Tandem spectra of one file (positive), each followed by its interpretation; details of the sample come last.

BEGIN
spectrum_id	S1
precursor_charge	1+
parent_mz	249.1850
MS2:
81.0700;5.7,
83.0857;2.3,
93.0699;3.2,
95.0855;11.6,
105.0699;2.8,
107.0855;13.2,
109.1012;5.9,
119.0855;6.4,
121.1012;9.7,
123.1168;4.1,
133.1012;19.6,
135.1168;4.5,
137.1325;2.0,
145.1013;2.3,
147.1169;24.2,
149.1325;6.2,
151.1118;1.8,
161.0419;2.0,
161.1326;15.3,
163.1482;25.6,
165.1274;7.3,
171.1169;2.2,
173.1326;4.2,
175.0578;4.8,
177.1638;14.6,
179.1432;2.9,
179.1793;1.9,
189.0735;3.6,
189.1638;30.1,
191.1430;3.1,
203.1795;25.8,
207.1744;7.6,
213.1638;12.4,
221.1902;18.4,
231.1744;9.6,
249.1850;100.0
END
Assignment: Composition C16H25O2+; not identified further. Elutes at 545 s.
Peak assignments: 81.0700 C6H9+ (C10H16O2 lost); 83.0857 C6H11+ (C10H14O2 lost); 93.0699 C7H9+ (C9H16O2 lost); 95.0855 C7H11+ (C9H14O2 lost); 105.0699 C8H9+ (C8H16O2 lost); 107.0855 C8H11+ (C8H14O2 lost); 109.1012 C8H13+ (C8H12O2 lost); 119.0855 C9H11+ (C7H14O2 lost); 121.1012 C9H13+ (C7H12O2 lost); 123.1168 C9H15+ (C7H10O2 lost); 133.1012 C10H13+ (C6H12O2 lost); 135.1168 C10H15+ (C6H10O2 lost); 137.1325 C10H17+ (C6H8O2 lost); 145.1013 C11H13+ (C5H12O2 lost); 147.1169 C11H15+ (C5H10O2 lost); 149.1325 C11H17+ (C5H8O2 lost); 151.1118 C10H15O+ (C6H10O lost); 161.1326 C12H17+ (C4H8O2 lost); 163.1482 C12H19+ (C4H6O2 lost); 165.1274 C11H17O+ (C5H8O lost); 171.1169 C13H15+ (C3H10O2 lost); 173.1326 C13H17+ (C3H8O2 lost); 177.1638 C13H21+ (C3H4O2 lost); 179.1432 C12H19O+ (C4H6O lost); 179.1793 C13H23+ (C3H2O2 lost); 189.1638 C14H21+ (C2H4O2 lost); 191.1430 C13H19O+ (C3H6O lost); 203.1795 C15H23+ (CH2O2 lost); 207.1744 C14H23O+ (C2H2O lost); 213.1638 C16H21+ (2 H2O lost); 221.1902 C15H25O+ (CO lost); 231.1744 C16H23O+ (H2O lost); 249.1850 precursor

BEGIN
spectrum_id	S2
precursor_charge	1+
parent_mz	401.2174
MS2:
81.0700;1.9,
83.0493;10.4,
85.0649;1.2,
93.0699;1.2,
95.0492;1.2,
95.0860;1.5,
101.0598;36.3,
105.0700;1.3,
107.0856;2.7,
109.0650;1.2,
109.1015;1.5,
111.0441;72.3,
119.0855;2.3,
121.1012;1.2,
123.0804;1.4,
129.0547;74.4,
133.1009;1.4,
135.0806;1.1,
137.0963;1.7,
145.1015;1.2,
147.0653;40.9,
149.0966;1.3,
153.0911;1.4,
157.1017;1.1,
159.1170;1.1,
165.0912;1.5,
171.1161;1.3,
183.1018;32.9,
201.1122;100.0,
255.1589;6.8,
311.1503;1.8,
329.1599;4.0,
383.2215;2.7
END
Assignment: Composition C20H33O8+; not identified further. Likely class: Carboxylic acids and derivatives. Elutes at 549 s.
Peak assignments: 83.0493 C5H7O+; 101.0598 C5H9O2+; 111.0441 C6H7O2+; 129.0547 C6H9O3+; 147.0653 C6H11O4+; 183.1018 C10H15O3+; 201.1122 C10H17O4+; 255.1589 C14H23O4+ (C6H10O4 lost)

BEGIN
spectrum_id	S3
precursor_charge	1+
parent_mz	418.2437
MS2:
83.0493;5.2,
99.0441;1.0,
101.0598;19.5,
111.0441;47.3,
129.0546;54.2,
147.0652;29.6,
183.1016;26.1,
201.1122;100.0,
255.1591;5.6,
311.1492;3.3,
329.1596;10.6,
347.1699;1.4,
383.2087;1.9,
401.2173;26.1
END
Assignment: Tentative: (AA-BD)2 cylic (C20H32O8, [M+NH4]+), O=C1CCCCC(=O)OCCCCOC(=O)CCCCC(=O)OCCCCO1, or a close isomer. Elutes at 550 s.
Peak assignments: 83.0493 C5H7O+; 101.0598 C5H9O2+; 111.0441 C6H7O2+; 129.0546 C6H9O3+; 147.0652 C6H11O4+; 183.1016 C10H15O3+; 201.1122 C10H17O4+; 255.1591 C14H23O4+ (C6H13NO4 lost); 401.2173 C20H33O8+ (NH3 lost)

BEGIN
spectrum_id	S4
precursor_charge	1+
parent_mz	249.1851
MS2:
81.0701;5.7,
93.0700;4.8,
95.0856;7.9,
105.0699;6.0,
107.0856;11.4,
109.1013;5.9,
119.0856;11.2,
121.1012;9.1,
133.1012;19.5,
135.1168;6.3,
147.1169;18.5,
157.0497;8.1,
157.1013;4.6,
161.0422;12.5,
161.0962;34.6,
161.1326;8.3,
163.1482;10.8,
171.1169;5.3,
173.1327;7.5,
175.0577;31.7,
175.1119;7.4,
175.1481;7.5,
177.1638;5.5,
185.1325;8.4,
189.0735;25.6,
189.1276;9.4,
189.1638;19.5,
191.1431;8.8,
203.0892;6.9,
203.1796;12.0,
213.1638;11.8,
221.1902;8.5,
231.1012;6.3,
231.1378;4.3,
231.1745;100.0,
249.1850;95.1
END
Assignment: Composition C16H25O2+; not identified further. Elutes at 552 s.
Peak assignments: 81.0701 C6H9+ (C10H16O2 lost); 93.0700 C7H9+ (C9H16O2 lost); 95.0856 C7H11+ (C9H14O2 lost); 105.0699 C8H9+ (C8H16O2 lost); 107.0856 C8H11+ (C8H14O2 lost); 109.1013 C8H13+ (C8H12O2 lost); 119.0856 C9H11+ (C7H14O2 lost); 121.1012 C9H13+ (C7H12O2 lost); 133.1012 C10H13+ (C6H12O2 lost); 135.1168 C10H15+ (C6H10O2 lost); 147.1169 C11H15+ (C5H10O2 lost); 161.0962 C11H13O+ (C5H12O lost); 161.1326 C12H17+ (C4H8O2 lost); 163.1482 C12H19+ (C4H6O2 lost); 171.1169 C13H15+ (C3H10O2 lost); 173.1327 C13H17+ (C3H8O2 lost); 175.1119 C12H15O+ (C4H10O lost); 175.1481 C13H19+ (C3H6O2 lost); 177.1638 C13H21+ (C3H4O2 lost); 185.1325 C14H17+ (C2H8O2 lost); 189.1276 C13H17O+ (C3H8O lost); 189.1638 C14H21+ (C2H4O2 lost); 191.1431 C13H19O+ (C3H6O lost); 203.1796 C15H23+ (CH2O2 lost); 213.1638 C16H21+ (2 H2O lost); 221.1902 C15H25O+ (CO lost); 231.1745 C16H23O+ (H2O lost); 249.1850 precursor

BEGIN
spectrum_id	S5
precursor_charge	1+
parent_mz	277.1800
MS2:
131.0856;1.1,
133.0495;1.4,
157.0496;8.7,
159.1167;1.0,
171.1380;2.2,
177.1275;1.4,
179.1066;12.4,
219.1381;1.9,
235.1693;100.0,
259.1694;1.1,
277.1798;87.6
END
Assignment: Composition C17H25O3+; not identified further. Elutes at 552 s.
Peak assignments: 179.1066 C11H15O2+ (C6H10O lost); 235.1693 C15H23O2+ (C2H2O lost); 277.1798 precursor

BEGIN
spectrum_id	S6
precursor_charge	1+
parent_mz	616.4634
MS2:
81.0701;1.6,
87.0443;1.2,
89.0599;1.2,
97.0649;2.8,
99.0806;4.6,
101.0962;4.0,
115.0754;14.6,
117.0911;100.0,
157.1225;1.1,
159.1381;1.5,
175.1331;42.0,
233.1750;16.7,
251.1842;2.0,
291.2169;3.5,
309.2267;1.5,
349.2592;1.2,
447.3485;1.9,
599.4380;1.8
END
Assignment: PPG (10), CC(O)COC(C)COC(C)COC(C)COC(C)COC(C)COC(C)COC(C)COC(C)COC(C)CO or a close isomer (C30H62O11, [M+NH4]+). Elutes at 555 s.
Chance of each structure for C30H62O11 [M+NH4]+: 0.48 PPG (10), CC(O)COC(C)COC(C)COC(C)COC(C)COC(C)COC(C)COC(C)COC(C)COC(C)CO; 0.10 CC(O)COC(C)COC(C)COC(C)COC(C)COCC(C)OCC(C)OCC(C)OCC(C)OCC(C)O; 0.42 something else
Peak assignments: 99.0806 C6H11O+; 101.0962 C6H13O+; 115.0754 C6H11O2+; 117.0911 C6H13O2+; 175.1331 C9H19O3+; 233.1750 C12H25O4+

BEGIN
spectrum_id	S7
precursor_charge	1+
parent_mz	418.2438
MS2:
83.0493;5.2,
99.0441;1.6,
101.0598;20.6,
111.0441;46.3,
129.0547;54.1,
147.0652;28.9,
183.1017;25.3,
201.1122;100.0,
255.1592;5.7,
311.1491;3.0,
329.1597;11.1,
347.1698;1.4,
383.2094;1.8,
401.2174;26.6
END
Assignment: Tentative: (AA-BD)2 cylic (C20H32O8, [M+NH4]+), O=C1CCCCC(=O)OCCCCOC(=O)CCCCC(=O)OCCCCO1, or a close isomer. Elutes at 555 s.
Peak assignments: 83.0493 C5H7O+; 101.0598 C5H9O2+; 111.0441 C6H7O2+; 129.0547 C6H9O3+; 147.0652 C6H11O4+; 183.1017 C10H15O3+; 201.1122 C10H17O4+; 255.1592 C14H23O4+ (C6H13NO4 lost); 401.2174 C20H33O8+ (NH3 lost)

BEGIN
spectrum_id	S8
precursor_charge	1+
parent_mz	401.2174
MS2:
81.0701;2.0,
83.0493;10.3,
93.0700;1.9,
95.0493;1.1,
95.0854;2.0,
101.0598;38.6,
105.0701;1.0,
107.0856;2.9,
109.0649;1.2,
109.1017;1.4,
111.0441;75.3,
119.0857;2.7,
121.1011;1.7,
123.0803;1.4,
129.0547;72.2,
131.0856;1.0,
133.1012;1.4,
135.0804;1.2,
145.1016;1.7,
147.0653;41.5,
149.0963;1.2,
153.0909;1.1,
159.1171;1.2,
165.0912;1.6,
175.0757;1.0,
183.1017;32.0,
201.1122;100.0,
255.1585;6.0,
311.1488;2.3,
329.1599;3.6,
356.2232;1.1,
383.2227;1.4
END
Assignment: Composition C20H33O8+; not identified further. Likely class: Carboxylic acids and derivatives. Elutes at 556 s.
Peak assignments: 83.0493 C5H7O+; 101.0598 C5H9O2+; 111.0441 C6H7O2+; 129.0547 C6H9O3+; 147.0653 C6H11O4+; 183.1017 C10H15O3+; 201.1122 C10H17O4+; 255.1585 C14H23O4+ (C6H10O4 lost)

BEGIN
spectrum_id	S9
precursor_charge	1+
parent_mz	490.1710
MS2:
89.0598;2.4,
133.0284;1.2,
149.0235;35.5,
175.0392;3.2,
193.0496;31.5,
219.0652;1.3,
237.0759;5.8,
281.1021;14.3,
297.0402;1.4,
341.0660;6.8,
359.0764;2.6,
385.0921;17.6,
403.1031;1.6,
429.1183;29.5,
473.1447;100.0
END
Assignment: Ion C24H28NO10+, likely [M+NH4]+ of C24H24O10; structure open. Likely class: Carboxylic acids and derivatives. Elutes at 558 s.
Chance of each structure for C24H24O10 [M+NH4]+: 0.22 O=C1OCCOCCOC(=O)c2ccc(cc2)C(=O)OCCOCCOC(=O)c2ccc1cc2; 0.13 O=C1OCCOCCOC(=O)c2cccc(c2)C(=O)OCCOCCOC(=O)c2cccc1c2; 0.05 O=C1OCCOCCOC(=O)c2ccccc2C(=O)OCCOCCOC(=O)c2ccccc21; 0.60 something else
Peak assignments: 149.0235 C8H5O3+; 193.0496 C10H9O4+; 237.0759 C12H13O5+; 281.1021 C14H17O6+; 341.0660 C18H13O7+ (C6H15NO3 lost); 385.0921 C20H17O8+ (C4H11NO2 lost); 429.1183 C22H21O9+ (C2H7NO lost); 473.1447 C24H25O10+ (NH3 lost)

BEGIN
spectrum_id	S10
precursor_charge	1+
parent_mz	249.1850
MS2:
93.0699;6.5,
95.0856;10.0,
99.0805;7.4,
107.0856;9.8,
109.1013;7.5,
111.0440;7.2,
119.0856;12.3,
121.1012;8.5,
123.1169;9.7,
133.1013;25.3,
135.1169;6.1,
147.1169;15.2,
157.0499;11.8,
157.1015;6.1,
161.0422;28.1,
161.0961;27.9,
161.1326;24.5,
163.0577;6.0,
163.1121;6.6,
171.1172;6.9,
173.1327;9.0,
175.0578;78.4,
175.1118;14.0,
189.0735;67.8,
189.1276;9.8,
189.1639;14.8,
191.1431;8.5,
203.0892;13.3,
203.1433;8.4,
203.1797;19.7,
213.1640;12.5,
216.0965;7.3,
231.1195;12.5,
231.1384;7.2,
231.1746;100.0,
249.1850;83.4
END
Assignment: Composition C16H25O2+; not identified further. Elutes at 559 s.
Peak assignments: 93.0699 C7H9+ (C9H16O2 lost); 95.0856 C7H11+ (C9H14O2 lost); 99.0805 C6H11O+ (C10H14O lost); 107.0856 C8H11+ (C8H14O2 lost); 109.1013 C8H13+ (C8H12O2 lost); 111.0440 C6H7O2+ (C10H18 lost); 119.0856 C9H11+ (C7H14O2 lost); 121.1012 C9H13+ (C7H12O2 lost); 123.1169 C9H15+ (C7H10O2 lost); 133.1013 C10H13+ (C6H12O2 lost); 135.1169 C10H15+ (C6H10O2 lost); 147.1169 C11H15+ (C5H10O2 lost); 161.0961 C11H13O+ (C5H12O lost); 161.1326 C12H17+ (C4H8O2 lost); 163.1121 C11H15O+ (C5H10O lost); 171.1172 C13H15+ (C3H10O2 lost); 173.1327 C13H17+ (C3H8O2 lost); 175.1118 C12H15O+ (C4H10O lost); 189.1276 C13H17O+ (C3H8O lost); 189.1639 C14H21+ (C2H4O2 lost); 191.1431 C13H19O+ (C3H6O lost); 203.1433 C14H19O+ (C2H6O lost); 203.1797 C15H23+ (CH2O2 lost); 213.1640 C16H21+ (2 H2O lost); 231.1746 C16H23O+ (H2O lost); 249.1850 precursor

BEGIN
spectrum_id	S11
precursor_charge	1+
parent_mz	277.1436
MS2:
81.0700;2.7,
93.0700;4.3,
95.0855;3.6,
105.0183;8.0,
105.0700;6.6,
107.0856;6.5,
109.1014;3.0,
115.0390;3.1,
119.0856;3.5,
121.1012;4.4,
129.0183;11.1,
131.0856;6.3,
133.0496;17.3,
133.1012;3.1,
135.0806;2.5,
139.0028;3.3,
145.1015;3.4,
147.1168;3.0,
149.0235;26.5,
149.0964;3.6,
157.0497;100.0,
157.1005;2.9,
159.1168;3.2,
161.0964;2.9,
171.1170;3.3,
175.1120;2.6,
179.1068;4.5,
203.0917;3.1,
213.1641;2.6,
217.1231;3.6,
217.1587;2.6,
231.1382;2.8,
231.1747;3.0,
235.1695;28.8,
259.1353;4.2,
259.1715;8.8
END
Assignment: Composition C16H21O4+; not identified further. Elutes at 560 s.
Peak assignments: 93.0700 C7H9+ (C9H12O4 lost); 105.0183 C3H5O4+ (C13H16 lost); 105.0700 C8H9+ (C8H12O4 lost); 107.0856 C8H11+ (C8H10O4 lost); 121.1012 C9H13+ (C7H8O4 lost); 129.0183 C5H5O4+ (C11H16 lost); 131.0856 C10H11+ (C6H10O4 lost); 133.0496 C5H9O4+ (C11H12 lost); 149.0235 C8H5O3+ (C8H16O lost); 157.0497 C7H9O4+ (C9H12 lost); 179.1068 C11H15O2+ (C5H6O2 lost)

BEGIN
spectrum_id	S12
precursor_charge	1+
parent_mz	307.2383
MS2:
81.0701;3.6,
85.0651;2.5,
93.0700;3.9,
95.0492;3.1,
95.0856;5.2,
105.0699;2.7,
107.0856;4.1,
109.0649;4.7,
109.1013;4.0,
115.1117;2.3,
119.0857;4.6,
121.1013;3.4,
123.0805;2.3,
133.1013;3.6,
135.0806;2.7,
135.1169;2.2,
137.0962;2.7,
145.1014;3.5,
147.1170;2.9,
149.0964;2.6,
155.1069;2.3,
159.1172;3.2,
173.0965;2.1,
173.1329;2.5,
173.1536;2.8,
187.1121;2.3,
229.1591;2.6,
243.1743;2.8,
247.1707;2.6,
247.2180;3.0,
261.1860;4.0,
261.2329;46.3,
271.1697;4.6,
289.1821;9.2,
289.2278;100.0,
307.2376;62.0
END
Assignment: Ion C18H31N2O2+, likely [M+H]+ of C18H30N2O2; structure open. Elutes at 561 s.
Peak assignments: 95.0856 C7H11+; 107.0856 C8H11+; 109.0649 C7H9O+ (C11H22N2O lost); 119.0857 C9H11+ (C9H20N2O2 lost); 261.2329 C17H29N2+ (CH2O2 lost); 289.2278 C18H29N2O+ (H2O lost); 307.2376 precursor

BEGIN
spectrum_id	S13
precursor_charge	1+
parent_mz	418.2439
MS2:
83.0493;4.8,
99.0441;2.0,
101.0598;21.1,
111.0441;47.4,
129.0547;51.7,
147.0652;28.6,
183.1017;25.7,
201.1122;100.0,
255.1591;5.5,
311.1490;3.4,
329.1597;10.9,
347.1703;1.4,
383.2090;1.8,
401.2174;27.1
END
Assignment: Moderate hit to (AA-BD)2 cylic, O=C1CCCCC(=O)OCCCCOC(=O)CCCCC(=O)OCCCCO1; C20H32O8 as [M+NH4]+. The formula is firmer than the structure. Elutes at 561 s.
Peak assignments: 83.0493 C5H7O+; 101.0598 C5H9O2+; 111.0441 C6H7O2+; 129.0547 C6H9O3+; 147.0652 C6H11O4+; 183.1017 C10H15O3+; 201.1122 C10H17O4+; 255.1591 C14H23O4+ (C6H13NO4 lost); 401.2174 C20H33O8+ (NH3 lost)

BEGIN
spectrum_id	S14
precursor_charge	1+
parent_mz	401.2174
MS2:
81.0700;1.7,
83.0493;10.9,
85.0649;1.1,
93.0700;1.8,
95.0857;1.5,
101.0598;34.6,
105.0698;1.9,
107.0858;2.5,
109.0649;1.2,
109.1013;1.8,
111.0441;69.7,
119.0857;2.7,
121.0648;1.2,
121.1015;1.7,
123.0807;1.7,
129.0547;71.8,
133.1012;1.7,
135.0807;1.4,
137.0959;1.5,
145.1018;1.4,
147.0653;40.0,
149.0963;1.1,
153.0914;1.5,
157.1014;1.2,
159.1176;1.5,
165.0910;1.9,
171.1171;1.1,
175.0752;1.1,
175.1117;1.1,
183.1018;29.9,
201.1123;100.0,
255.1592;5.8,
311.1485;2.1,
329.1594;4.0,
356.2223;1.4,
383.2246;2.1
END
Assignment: Composition C20H33O8+; not identified further. Likely class: Carboxylic acids and derivatives. Elutes at 562 s.
Peak assignments: 83.0493 C5H7O+; 101.0598 C5H9O2+; 111.0441 C6H7O2+; 129.0547 C6H9O3+; 147.0653 C6H11O4+; 183.1018 C10H15O3+; 201.1123 C10H17O4+; 255.1592 C14H23O4+ (C6H10O4 lost); 329.1594 C16H25O7+ (C4H8O lost)

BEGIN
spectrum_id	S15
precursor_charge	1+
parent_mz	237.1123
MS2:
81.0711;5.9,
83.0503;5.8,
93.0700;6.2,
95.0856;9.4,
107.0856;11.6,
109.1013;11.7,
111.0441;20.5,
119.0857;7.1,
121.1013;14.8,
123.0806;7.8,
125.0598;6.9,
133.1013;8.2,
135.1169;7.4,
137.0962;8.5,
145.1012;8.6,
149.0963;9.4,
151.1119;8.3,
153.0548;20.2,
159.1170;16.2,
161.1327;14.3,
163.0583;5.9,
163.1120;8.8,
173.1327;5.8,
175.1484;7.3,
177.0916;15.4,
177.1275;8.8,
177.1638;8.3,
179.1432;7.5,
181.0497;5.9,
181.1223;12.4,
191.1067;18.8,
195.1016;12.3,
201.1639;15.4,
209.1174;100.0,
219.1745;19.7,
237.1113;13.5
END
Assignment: Composition C13H17O4+; not identified further. Elutes at 563 s.
Peak assignments: 93.0700 C7H9+ (C6H8O4 lost); 95.0856 C7H11+ (C6H6O4 lost); 107.0856 C8H11+ (C5H6O4 lost); 109.1013 C8H13+ (C5H4O4 lost); 111.0441 C6H7O2+ (C7H10O2 lost); 119.0857 C9H11+ (C4H6O4 lost); 121.1013 C9H13+ (C4H4O4 lost); 123.0806 C8H11O+ (C5H6O3 lost); 125.0598 C7H9O2+ (C6H8O2 lost); 133.1013 C10H13+ (C3H4O4 lost); 135.1169 C10H15+ (C3H2O4 lost); 137.0962 C9H13O+ (C4H4O3 lost); 145.1012 C11H13+ (C2H4O4 lost); 149.0963 C10H13O+ (C3H4O3 lost); 151.1119 C10H15O+ (C3H2O3 lost); 153.0548 C8H9O3+ (C5H8O lost); 159.1170 C12H15+ (CH2O4 lost); 163.1120 C11H15O+ (C2H2O3 lost); 177.0916 C11H13O2+ (C2H4O2 lost); 181.0497 C9H9O4+ (C4H8 lost); 181.1223 C11H17O2+ (C2O2 lost); 191.1067 C12H15O2+ (CH2O2 lost); 195.1016 C11H15O3+ (C2H2O lost); 209.1174 C12H17O3+ (CO lost); 237.1113 precursor

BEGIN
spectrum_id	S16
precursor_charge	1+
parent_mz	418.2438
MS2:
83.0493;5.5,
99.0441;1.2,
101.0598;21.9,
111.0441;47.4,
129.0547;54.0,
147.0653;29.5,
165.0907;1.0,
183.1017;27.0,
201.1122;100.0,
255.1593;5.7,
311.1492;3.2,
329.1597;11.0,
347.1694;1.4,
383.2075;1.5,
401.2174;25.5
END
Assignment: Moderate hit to (AA-BD)2 cylic, O=C1CCCCC(=O)OCCCCOC(=O)CCCCC(=O)OCCCCO1; C20H32O8 as [M+NH4]+. The formula is firmer than the structure. Elutes at 567 s.
Peak assignments: 83.0493 C5H7O+; 101.0598 C5H9O2+; 111.0441 C6H7O2+; 129.0547 C6H9O3+; 147.0653 C6H11O4+; 183.1017 C10H15O3+; 201.1122 C10H17O4+; 255.1593 C14H23O4+ (C6H13NO4 lost); 401.2174 C20H33O8+ (NH3 lost)

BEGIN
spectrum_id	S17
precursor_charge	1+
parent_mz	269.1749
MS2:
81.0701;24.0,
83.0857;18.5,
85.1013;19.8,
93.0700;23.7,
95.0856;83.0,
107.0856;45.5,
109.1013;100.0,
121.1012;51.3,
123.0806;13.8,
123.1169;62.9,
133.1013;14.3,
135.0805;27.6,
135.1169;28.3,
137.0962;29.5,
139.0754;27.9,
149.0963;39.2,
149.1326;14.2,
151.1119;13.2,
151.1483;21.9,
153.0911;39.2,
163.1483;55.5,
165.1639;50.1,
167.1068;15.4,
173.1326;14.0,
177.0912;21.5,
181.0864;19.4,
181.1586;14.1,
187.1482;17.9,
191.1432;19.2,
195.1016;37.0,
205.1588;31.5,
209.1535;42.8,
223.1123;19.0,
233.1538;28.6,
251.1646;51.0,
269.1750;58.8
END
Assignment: Composition C15H25O4+; not identified further. Elutes at 568 s.
Peak assignments: 81.0701 C6H9+ (C9H16O4 lost); 83.0857 C6H11+ (C9H14O4 lost); 85.1013 C6H13+ (C9H12O4 lost); 93.0700 C7H9+ (C8H16O4 lost); 95.0856 C7H11+ (C8H14O4 lost); 107.0856 C8H11+ (C7H14O4 lost); 109.1013 C8H13+ (C7H12O4 lost); 121.1012 C9H13+ (C6H12O4 lost); 123.0806 C8H11O+ (C7H14O3 lost); 123.1169 C9H15+ (C6H10O4 lost); 133.1013 C10H13+ (C5H12O4 lost); 135.0805 C9H11O+ (C6H14O3 lost); 135.1169 C10H15+ (C5H10O4 lost); 137.0962 C9H13O+ (C6H12O3 lost); 139.0754 C8H11O2+ (C7H14O2 lost); 149.0963 C10H13O+ (C5H12O3 lost); 149.1326 C11H17+ (C4H8O4 lost); 151.1119 C10H15O+ (C5H10O3 lost); 151.1483 C11H19+ (C4H6O4 lost); 153.0911 C9H13O2+ (C6H12O2 lost); 163.1483 C12H19+ (C3H6O4 lost); 165.1639 C12H21+ (C3H4O4 lost); 167.1068 C10H15O2+ (C5H10O2 lost); 173.1326 C13H17+ (C2H8O4 lost); 181.0864 C10H13O3+ (C5H12O lost); 181.1586 C12H21O+ (C3H4O3 lost); 187.1482 C14H19+ (CH6O4 lost); 191.1432 C13H19O+ (C2H6O3 lost); 195.1016 C11H15O3+ (C4H10O lost); 205.1588 C14H21O+ (CH2O2 + H2O lost); 209.1535 C13H21O2+ (C2H4O2 lost); 233.1538 C15H21O2+ (2 H2O lost); 251.1646 C15H23O3+ (H2O lost); 269.1750 precursor

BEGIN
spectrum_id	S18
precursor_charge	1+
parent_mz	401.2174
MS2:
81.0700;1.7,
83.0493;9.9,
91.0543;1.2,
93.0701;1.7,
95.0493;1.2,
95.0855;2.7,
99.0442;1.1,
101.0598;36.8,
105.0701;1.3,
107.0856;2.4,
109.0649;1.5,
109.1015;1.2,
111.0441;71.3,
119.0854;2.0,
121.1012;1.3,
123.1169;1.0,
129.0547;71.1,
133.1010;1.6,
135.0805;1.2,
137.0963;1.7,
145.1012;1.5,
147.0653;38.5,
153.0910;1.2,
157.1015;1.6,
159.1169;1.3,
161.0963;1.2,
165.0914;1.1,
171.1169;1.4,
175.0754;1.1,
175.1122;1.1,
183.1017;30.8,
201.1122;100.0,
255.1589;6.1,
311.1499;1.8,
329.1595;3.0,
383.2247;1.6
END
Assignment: Composition C20H33O8+; not identified further. Likely class: Carboxylic acids and derivatives. Elutes at 568 s.
Peak assignments: 83.0493 C5H7O+; 101.0598 C5H9O2+; 111.0441 C6H7O2+; 129.0547 C6H9O3+; 147.0653 C6H11O4+; 183.1017 C10H15O3+; 201.1122 C10H17O4+; 255.1589 C14H23O4+ (C6H10O4 lost)

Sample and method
Source given for the study: environmental samples
MS platform: Q Exactive
Study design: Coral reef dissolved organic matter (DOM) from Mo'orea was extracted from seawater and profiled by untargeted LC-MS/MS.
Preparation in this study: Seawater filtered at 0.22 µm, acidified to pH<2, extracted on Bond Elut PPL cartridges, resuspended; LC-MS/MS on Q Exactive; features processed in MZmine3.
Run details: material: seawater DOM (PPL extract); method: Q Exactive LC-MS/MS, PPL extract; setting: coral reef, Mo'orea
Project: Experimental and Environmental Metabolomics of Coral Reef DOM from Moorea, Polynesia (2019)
